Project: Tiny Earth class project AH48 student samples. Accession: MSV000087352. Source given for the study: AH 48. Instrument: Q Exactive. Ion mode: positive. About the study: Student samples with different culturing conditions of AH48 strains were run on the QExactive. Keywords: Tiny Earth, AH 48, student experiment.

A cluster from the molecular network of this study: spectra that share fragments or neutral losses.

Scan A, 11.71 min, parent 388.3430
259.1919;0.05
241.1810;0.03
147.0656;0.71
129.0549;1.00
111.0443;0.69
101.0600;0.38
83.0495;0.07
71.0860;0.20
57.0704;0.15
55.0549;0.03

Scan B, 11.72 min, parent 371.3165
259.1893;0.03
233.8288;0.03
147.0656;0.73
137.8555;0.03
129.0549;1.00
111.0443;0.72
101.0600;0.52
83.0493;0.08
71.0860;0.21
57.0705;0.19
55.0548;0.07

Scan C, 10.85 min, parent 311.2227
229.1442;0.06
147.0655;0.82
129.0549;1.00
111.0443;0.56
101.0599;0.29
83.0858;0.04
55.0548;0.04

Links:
A - B: 17.0265 (+H3N)
A - C: 77.1203 (+C4H15N)

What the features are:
A: Di(2-ethylhexyl) adipate, CCCCC(CC)COC(=O)CCCCC(=O)OCC(CC)CCCC; C22H42O4, [M+NH4]+. No standard was run. Likely class: Fatty Acyls.
B: C22H42O4, seen as [M+H]+. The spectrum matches Di(2-ethylhexyl) adipate, CCCCC(CC)COC(=O)CCCCC(=O)OCC(CC)CCCC (MSI level 2).
C: Ion formula C18H31O4+; adduct and structure open.
